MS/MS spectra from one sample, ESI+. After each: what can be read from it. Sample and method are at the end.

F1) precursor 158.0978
# over 40%
143.0740
# 10 to 40%
158.0987 [C11H12N+ (precursor)], 144.0787, 142.0661 [C10H8N+ (CH4 lost)], 130.0663 [C9H8N+ (C2H4 lost)], 115.0559 [C9H7+ (C2H5N lost)]
# up to 10%
156.0823, 141.0712 [C11H9+ (NH3 lost)], 132.0818, 128.0655, 117.0586, 116.0603, 103.0548, 91.0530, 89.0386
Ion formula C11H12N+; adduct and structure open. Possibly formed in the source. It comes off at 165 s.

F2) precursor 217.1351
# over 40%
170.0972 [C12H12N+ (CH5NO lost)], 144.0822 [C10H10N+ (C3H7NO lost)]
# 10 to 40%
171.1014, 158.0985 [C11H12N+ (C2H5NO lost)], 155.0755, 154.0663 [C11H8N+ (C2H9NO lost)], 153.0701 [C12H9+ (CH8N2O lost)], 146.0976 [C10H12N+ (C3H5NO lost)], 128.0646, 120.0826 [C8H10N+ (C5H7NO lost)]
# up to 10%
145.0842, 143.0825, 137.0955, 131.0015, 130.0691, 123.0847, 118.0654 [C8H8N+ (C5H9NO lost)], 95.0882
Likely formula C13H16N2O ([M+H]+, ion C13H17N2O+). It comes off at 177 s.

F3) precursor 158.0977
# over 40%
143.0733
# 10 to 40%
158.0973 [C11H12N+ (precursor)], 144.0788, 142.0683, 130.0701, 117.0589, 116.0629, 115.0529
# up to 10%
156.0805, 129.0691, 128.0634, 102.0447, 91.0546 [C7H7+ (C4H5N lost)], 89.0415
Ion formula C11H12N+; adduct and structure open. Possibly formed in the source. It comes off at 166 s.

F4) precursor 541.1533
# over 40%
541.1535 [C22H30NaO14+ (precursor)], 379.1015 [C16H20NaO9+]
# 10 to 40%
380.1052, 361.0927 [C16H18NaO8+]
# up to 10%
381.1061, 362.0954, 203.0542 [C6H12NaO6+]
[M+Na]+ of Sibiricose A5 (C22H30O14); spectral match. COc1cc(C=CC(=O)OC2C(O)C(CO)OC2(CO)OC2OC(CO)C(O)C(O)C2O)ccc1O No standard was run, so an isomer is possible. Compound class: Cinnamic acids and derivatives. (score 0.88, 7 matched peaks). It comes off at 173 s.

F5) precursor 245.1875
# over 40%
86.0972 [C5H12N+], 84.0453 [C4H6NO+]
# 10 to 40%
215.0842, 132.1032 [C6H14NO2+], 107.0478
# up to 10%
230.1039, 229.0979, 197.1313 [C10H17N2O2+ (C2H8O lost)], 151.1109, 137.0972, 130.0650, 123.0830, 103.0554, 96.0457 [C5H6NO+], 87.1017, 85.0489, 81.0733, 69.0710 [C5H9+]
Likely formula C12H24N2O3 ([M+H]+, ion C12H25N2O3+). Likely class: Carboxylic acids and derivatives. It comes off at 176 s.
Chance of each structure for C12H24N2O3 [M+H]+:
- Leucylleucine, CC(C)CC(N)C(=O)NC(CC(C)C)C(=O)O 48%
- Isoleucylisoleucine, CCC(C)C(N)C(=O)NC(C(=O)O)C(C)CC 4%
- H-Leu-Ile-OH, CCC(C)C(NC(=O)C(N)CC(C)C)C(=O)O 3%
- none of these 45%

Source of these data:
Species: Zea mays
Acquired on: maXis
Preparation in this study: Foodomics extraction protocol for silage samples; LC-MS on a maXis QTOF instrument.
Treatment: after ensiling
Material: corn silage
Data set: Corn silage samples 2017-2018
Tags: silage, fermented
Repository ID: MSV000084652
